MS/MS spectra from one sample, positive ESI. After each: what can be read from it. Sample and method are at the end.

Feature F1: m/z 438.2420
strong (>30%): 147.0449 [C9H7O2+ coumaroyl acylium] 204.1034 [C12H14NO2+] 292.2041
medium (5-30%): 119.0499 [C8H7O+] 148.0483 205.1067 221.1303 [C12H17N2O2+] 275.1774 [C16H23N2O2+ (C9H9NO2 lost)] 293.2076 438.2427 [precursor]
weak (<5%): 129.1393 [C7H17N2+] 203.1200 218.1192 [C13H16NO2+] 274.1938 276.1809
What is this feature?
Dicoumaroyl Spermidine, C25H31N3O4, [M+H]+, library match (level 2). SMILES O=C(C=Cc1ccc(O)cc1)NCCCCNCCCNC(=O)C=Cc1ccc(O)cc1. Observed at 199 s.

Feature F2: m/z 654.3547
strong (>30%): 136.0766 [C8H10NO+] 229.1564 [C11H21N2O3+] 299.1408 [C17H19N2O3+] 327.1359 [C18H19N2O4+]
medium (5-30%): 230.1596 300.1439 328.1382 328.2257
weak (<5%): 70.0662 137.0791 169.1357 263.1395 426.2047
What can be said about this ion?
Likely formula C34H47N5O8 ([M+H]+, ion C34H48N5O8+). Class: Carboxylic acids and derivatives. Observed at 221 s.
Candidates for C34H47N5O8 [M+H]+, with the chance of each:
  CC(C)CC(NC(=O)C1CCCN1C(=O)C(NC(=O)C(Cc1ccc(O)cc1)NC(=O)C(N)Cc1ccc(O)cc1)C(C)C)C(=O)O 18%
  CCC(C)C(NC(=O)C1CCCN1C(=O)C(NC(=O)C(Cc1ccc(O)cc1)NC(=O)C(N)Cc1ccc(O)cc1)C(C)C)C(=O)O (in silico) 3%
  none of these 79%

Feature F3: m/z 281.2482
strong (>30%): 81.0708 [C6H9+] 83.0863 [C6H11+ (C12H22O2 lost)] 93.0702 [C7H9+ (C11H24O2 lost)] 95.0860 [C7H11+ (C11H22O2 lost)] 97.1010 [C7H13+ (C11H20O2 lost)] 105.0698 [C8H9+ (C10H24O2 lost)] 107.0857 [C8H11+ (C10H22O2 lost)] 109.1018 [C8H13+ (C10H20O2 lost)] 119.0853 [C9H11+ (C9H22O2 lost)] 121.1012 [C9H13+ (C9H20O2 lost)] 123.1170 [C9H15+ (C9H18O2 lost)] 133.1011 [C10H13+ (C8H20O2 lost)] 147.1181 [C11H15+ (C7H18O2 lost)] 161.1323 245.2276 [C18H29+ (2 H2O lost)]
medium (5-30%): 69.0703 [C5H9+] 91.0546 [C7H7+ (C11H26O2 lost)] 135.1172 [C10H15+ (C8H18O2 lost)] 137.0956 [C9H13O+ (C9H20O lost)] 149.1351 163.1492 [C12H19+ (C6H14O2 lost)] 175.1483
What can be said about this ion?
Composition C18H33O2+; not identified further. Class: Fatty Acyls. Observed at 407 s.

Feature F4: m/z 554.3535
strong (>30%): 151.0759 [C9H11O2+]
medium (5-30%): 126.0227 [C2H8NO3S+] 152.0793 175.1151 [C9H19OS+] 191.1080 [C12H15O2+] 205.1228 [C13H17O2+] 404.2851 [C21H42NO4S+ (C9H10O2 lost)] 429.3358 [C28H45O3+ (C2H7NO3S lost)]
weak (<5%): 109.1010 123.0800 123.1146 161.0929 177.0930 187.1117 189.1298 206.1240 219.1362 279.2685 291.2745 405.2852 416.2820 430.3481
What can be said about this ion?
Likely formula C30H51NO6S ([M+H]+, ion C30H52NO6S+). Class: Prenol lipids. Observed at 411 s.
Candidates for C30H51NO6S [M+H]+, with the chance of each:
  Cc1c(O)cc2c(c1C)OC(C)(CCCC(C)CCCC(C)CCCC(C)C(=O)NCCS(=O)(=O)O)CC2 (in silico) 21%
  none of these 79%

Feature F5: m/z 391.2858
strong (>30%): 147.1177 [C11H15+] 159.1173 [C12H15+] 355.2648 [C24H35O2+ (2 H2O lost)]
medium (5-30%): 105.0712 107.0868 [C8H11+] 109.1018 [C8H13+] 119.0857 [C9H11+] 121.1016 [C9H13+] 131.0869 [C10H11+] 133.1017 [C10H13+] 135.1183 145.1014 [C11H13+] 149.1338 [C11H17+] 161.1322 [C12H17+] 173.1338 [C13H17+] 177.1277 [C12H17O+] 185.1326 [C14H17+] 199.1490 [C15H19+ (C9H20O4 lost)] 213.1647 [C16H21+ (C8H18O4 lost)] 254.2021 [C19H26+•] 337.2529 [C24H33O+ (3 H2O lost)] 356.2675
Identity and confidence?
Likely formula C24H38O4 ([M+H]+, ion C24H39O4+). Class: Steroids and steroid derivatives. Observed at 288 s.
Candidates, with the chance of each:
  CC(CCC(=O)O)C1CCC2C3CC(=O)C4CC(O)CCC4(C)C3CCC12C as [M+H]+ 16%
  3beta,7beta-Dihydroxychol-5-en-24-oic Acid, CC(CCC(=O)O)C1CCC2C3C(O)C=C4CC(O)CCC4(C)C3CCC12C as [M+H]+ 6%
  Muricholic acid, CC(CCC(=O)O)C1CCC2C3C(O)C(O)C4CC(O)CCC4(C)C3CCC12C as [M+H-H2O]+ 4%
  12alpha-hydroxy-3-oxo-5beta-cholan-24-oate, CC(CCC(=O)O)C1CCC2C3CCC4CC(=O)CCC4(C)C3CC(O)C12C as [M+H]+ 4%
  none of these 70%

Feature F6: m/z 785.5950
strong (>30%): 357.2800 [C24H37O2+]
medium (5-30%): 339.2699 [C24H35O+] 358.2831 359.2876 393.2625 [C23H37O5+] 394.2665
weak (<5%): 195.1388 215.1786 221.1550 243.2111 247.1696 321.2595 340.2766 355.2675 375.2904 391.2432
Best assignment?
Composition C48H81O8+; not identified further. Class: Steroids and steroid derivatives. Observed at 362 s.
Candidates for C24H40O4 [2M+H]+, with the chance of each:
  Deoxycholic acid, CC(CCC(=O)O)C1CCC2C3CCC4CC(O)CCC4(C)C3CC(O)C12C 30%
  ChenoDeoxyCholic acid, CC(CCC(=O)O)C1CCC2C3C(O)CC4CC(O)CCC4(C)C3CCC12C 13%
  Hyodeoxycholic acid, CC(CCC(=O)O)C1CCC2C3CC(O)C4CC(O)CCC4(C)C3CCC12C 5%
  CC(CCC(=O)O)C1CCC2C3CCC4CC(O)CCC4(C)C3C(O)CC12C 4%
  1beta,3alpha-Dihydroxy-5beta-cholan-24-oic Acid, CC(CCC(=O)O)C1CCC2C3CCC4CC(O)CC(O)C4(C)C3CCC12C 3%
  none of these 45%

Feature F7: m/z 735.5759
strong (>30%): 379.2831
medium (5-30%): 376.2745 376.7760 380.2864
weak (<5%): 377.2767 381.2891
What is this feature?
Composition C42H80NaO8+; not identified further. Class: Glycerolipids. Observed at 487 s.

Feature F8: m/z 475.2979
strong (>30%): 251.0468 [C12H12O4P+] 307.1098 [C16H20O4P+ (C12H24 lost)] 363.1749 [C20H28O4P+ (C8H16 lost)]
medium (5-30%): 252.0509 308.1130 364.1768 365.1830 419.2317
weak (<5%): 475.2946 [precursor]
Which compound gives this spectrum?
Likely formula C28H43O4P ([M+H]+, ion C28H44O4P+). Class: Organic phosphoric acids and derivatives. Observed at 474 s.
Candidates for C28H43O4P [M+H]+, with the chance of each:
  bis(2,4-ditert-butylphenyl) hydrogen phosphate, CC(C)(C)c1ccc(OP(=O)(O)Oc2ccc(C(C)(C)C)cc2C(C)(C)C)c(C(C)(C)C)c1 30%
  bis(2,6-ditert-butylphenyl) hydrogen phosphate, CC(C)(C)c1cccc(C(C)(C)C)c1OP(=O)(O)Oc1c(C(C)(C)C)cccc1C(C)(C)C 7%
  CC(C)(C)CC(C)(C)c1ccc(OP(=O)(O)Oc2ccc(C(C)(C)CC(C)(C)C)cc2)cc1 4%
  bis(3,5-ditert-butylphenyl) hydrogen phosphate, CC(C)(C)c1cc(OP(=O)(O)Oc2cc(C(C)(C)C)cc(C(C)(C)C)c2)cc(C(C)(C)C)c1 3%
  none of these 56%

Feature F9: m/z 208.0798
strong (>30%): 165.0248 [C8H7NOS+•] 178.0327 [C9H8NOS+ (C2H6 lost)] 208.0799 [precursor]
medium (5-30%): 166.0274 192.0482 [C10H10NOS+ (CH4 lost)] 193.0560 [C10H11NOS+•]
weak (<5%): 137.0298 152.0168 [C7H6NOS+ (C4H8 lost)] 165.9965 167.0214 179.0357
Annotation?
Likely formula C11H13NOS ([M+H]+, ion C11H14NOS+). Observed at 308 s.

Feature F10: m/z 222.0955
strong (>30%): 133.0523 [C8H7NO+•] 165.0240 [C8H7NOS+•] 166.0311 174.0924 [C11H12NO+ (CH4S lost)] 192.0490 [C10H10NOS+ (C2H6 lost)] 206.0639 [C11H12NOS+ (CH4 lost)] 222.0955 [precursor]
medium (5-30%): 132.0457 [C8H6NO+ (C4H10S lost)] 134.0567 136.0209 [C7H6NS+ (C5H10O lost)] 146.0623 146.0966 [C10H12N+ (C2H4OS lost)] 167.0341 172.0776 173.0847 [C11H11NO+•] 175.0973 178.0320 [C9H8NOS+ (C3H8 lost)] 179.0405 [C9H9NOS+•] 189.1141 [C12H15NO+•] 191.0399 207.0712 [C11H13NOS+•] 208.0594
What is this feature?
Tentative composition C12H16NOS+. Observed at 335 s.

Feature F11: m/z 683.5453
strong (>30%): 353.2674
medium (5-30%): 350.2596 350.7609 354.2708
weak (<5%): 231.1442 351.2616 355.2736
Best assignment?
Composition C38H76NaO8+; not identified further. Observed at 477 s.

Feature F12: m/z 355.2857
strong (>30%): 81.0706 [C6H9+] 83.0858 [C6H11+] 93.0710 [C7H9+] 95.0864 [C7H11+] 109.1014 [C8H13+] 121.1012 [C9H13+] 123.1164 [C9H15+] 133.1010 [C10H13+] 147.1172 [C11H15+] 263.2378 [C18H31O+ (C3H8O3 lost)] 337.2750 [C21H37O3+ (H2O lost)] 355.2863 [precursor]
medium (5-30%): 69.0711 [C5H9+] 91.0557 97.1016 [C7H13+] 105.0713 107.0855 [C8H11+] 119.0864 [C9H11+] 135.1175 [C10H15+] 161.1333 [C12H17+ (C9H22O4 lost)] 163.1486 [C12H19+ (C9H20O4 lost)] 245.2267 [C18H29+ (C3H10O4 lost)]
Identity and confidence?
Likely formula C21H38O4 ([M+H]+, ion C21H39O4+). Class: Fatty Acyls. Observed at 377 s.

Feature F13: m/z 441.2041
strong (>30%): 145.0286 [C9H5O2+] 177.0553 [C10H9O3+ feruloyl acylium]
medium (5-30%): 117.0338 [C8H5O+] 178.0583 265.1563 [C14H21N2O3+ (C10H8O3 lost)]
weak (<5%): 146.0326 149.0597 [C9H9O2+] 248.1296 [C14H18NO3+ (C10H11NO3 lost)] 266.1583
Identity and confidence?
Level 2: Diferuloyl putrescine | C24H28N2O6 | [M+H]+ | C(=Cc1ccc(O)c(OC)c1)C(=O)NCCCCNC(=O)C=Cc1ccc(O)c(OC)c1. Class: Phenols. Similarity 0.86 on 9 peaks. Observed at 238 s.

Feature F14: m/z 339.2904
strong (>30%): 83.0863 [C6H11+] 93.0701 [C7H9+] 95.0861 [C7H11+] 121.1015 [C9H13+] 135.1165 [C10H15+] 339.2895 [precursor]
medium (5-30%): 67.0547 [C5H7+] 69.0708 [C5H9+] 79.0555 81.0709 [C6H9+] 91.0541 [C7H7+] 97.0659 [C6H9O+] 97.1016 [C7H13+] 107.0855 [C8H11+] 109.1014 [C8H13+] 123.1160 125.0985 139.1112 [C9H15O+] 149.1329 [C11H17+ (C10H22O3 lost)] 153.1274 [C10H17O+ (C11H22O2 lost)] 247.2416 [C18H31+ (C3H8O3 lost)] 265.2531 [C18H33O+ (C3H6O2 lost)]
What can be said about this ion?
Composition C21H39O3+; not identified further. Observed at 482 s.

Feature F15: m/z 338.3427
strong (>30%): 83.0859 [C6H11+] 95.0864 [C7H11+] 97.0655 [C6H9O+] 97.1016 [C7H13+] 100.0759 [C5H10NO+] 107.0858 [C8H11+] 109.1011 [C8H13+] 111.0807 [C7H11O+] 111.1170 [C8H15+] 114.0916 [C6H12NO+] 121.1014 [C9H13+] 125.0963 [C8H13O+] 128.1069 [C7H14NO+] 135.1166 [C10H15+] 139.1119 [C9H15O+ (C13H29N lost)] 149.1328 [C11H17+ (C11H27NO lost)] 163.1487 [C12H19+ (C10H25NO lost)] 303.3050 [C22H39+ (H2O + NH3 lost)] 321.3162 [C22H41O+ (NH3 lost)] 338.3421 [precursor]
medium (5-30%): 69.0709 [C5H9+] 296.3309 [C20H42N+ (C2H2O lost)]
What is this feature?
Composition C22H44NO+; not identified further. Class: Fatty Acyls. Observed at 553 s.

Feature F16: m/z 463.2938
strong (>30%): 120.0813 [C8H10N+] 191.1187 [C11H15N2O+] 219.1139 [C12H15N2O2+]
medium (5-30%): 86.0975 [C5H12N+] 121.0845 192.1225 220.1169 233.1653 [C14H21N2O+] 245.1859 [C12H25N2O3+]
weak (<5%): 87.1012 129.1034 132.1022 199.1793 246.1903 261.1597 [C15H21N2O2+] 332.2004 448.1611
Best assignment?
Likely formula C24H38N4O5 ([M+H]+, ion C24H39N4O5+). Class: Polypeptides. Observed at 237 s.
Candidates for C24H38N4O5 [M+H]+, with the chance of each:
  CC(C)CC(NC(=O)C(CC(C)C)NC(=O)C(Cc1ccccc1)NC(=O)C(C)N)C(=O)O (in silico) 14%
  CCC(C)C(NC(=O)C(CC(C)C)NC(=O)C(Cc1ccccc1)NC(=O)C(C)N)C(=O)O (in silico) 4%
  none of these 82%

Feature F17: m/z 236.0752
strong (>30%): 165.0241 [C8H7NOS+•] 178.0321 [C9H8NOS+ (C3H6O lost)] 193.0205 [C9H7NO2S+•] 206.0274 [C10H8NO2S+ (C2H6 lost)] 236.0743 [precursor]
medium (5-30%): 152.0142 192.0462 193.0561 [C10H11NOS+•] 208.0803 [C11H14NOS+ (CO lost)] 220.0449 221.0508 [C11H11NO2S+•]
What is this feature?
Likely formula C12H13NO2S ([M+H]+, ion C12H14NO2S+). Observed at 346 s.

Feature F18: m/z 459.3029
strong (>30%): 235.0516 [C12H12O3P+] 291.1139 [C16H20O3P+ (C12H24 lost)] 347.1786 [C20H28O3P+ (C8H16 lost)]
medium (5-30%): 236.0545 292.1211 348.1817 403.2373
weak (<5%): 147.1175 [C11H15+] 159.0180 404.2527
What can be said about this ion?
Likely formula C28H43O3P ([M+H]+, ion C28H44O3P+). Class: Benzene and substituted derivatives. Observed at 564 s.
Candidates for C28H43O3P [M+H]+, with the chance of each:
  bis(2,4-ditert-butylphenyl) hydrogen phosphite, CC(C)(C)c1ccc(OP(O)Oc2ccc(C(C)(C)C)cc2C(C)(C)C)c(C(C)(C)C)c1 49%
  bis(3,5-ditert-butylphenyl) hydrogen phosphite, CC(C)(C)c1cc(OP(O)Oc2cc(C(C)(C)C)cc(C(C)(C)C)c2)cc(C(C)(C)C)c1 3%
  bis(3,4-ditert-butylphenyl) hydrogen phosphite, CC(C)(C)c1ccc(OP(O)Oc2ccc(C(C)(C)C)c(C(C)(C)C)c2)cc1C(C)(C)C 3%
  none of these 45%

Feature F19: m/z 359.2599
strong (>30%): 171.1181 [C13H15+ (C10H20O3 lost)] 199.1473 [C15H19+ (C8H16O3 lost)] 341.2493 [C23H33O2+ (H2O lost)]
medium (5-30%): 105.0701 [C8H9+] 107.0863 [C8H11+] 119.0863 [C9H11+] 133.1028 145.0995 147.1163 [C11H15+] 159.1193 161.1298 173.1322 [C13H17+ (C10H18O3 lost)] 185.1337 [C14H17+ (C9H18O3 lost)] 213.1301 213.1635 [C16H21+ (C7H14O3 lost)] 231.1394 [C15H19O2+ (C8H16O lost)] 239.1785 [C18H23+ (C5H12O3 lost)] 254.2055 259.1699 [C17H23O2+ (C6H12O lost)] 281.2275 [C21H29+ (C2H6O3 lost)] 323.2376 [C23H31O+ (2 H2O lost)] 342.2546
Best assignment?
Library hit: CC(CC(=O)O)C1CCC2C3C(O)CC4CC(O)CCC4(C)C3CC(O)C12C; C23H38O5; [M+H-2H2O]+. Observed at 292 s.

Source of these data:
Organism or sample type: Mus musculus
Mass spectrometer: impact
Study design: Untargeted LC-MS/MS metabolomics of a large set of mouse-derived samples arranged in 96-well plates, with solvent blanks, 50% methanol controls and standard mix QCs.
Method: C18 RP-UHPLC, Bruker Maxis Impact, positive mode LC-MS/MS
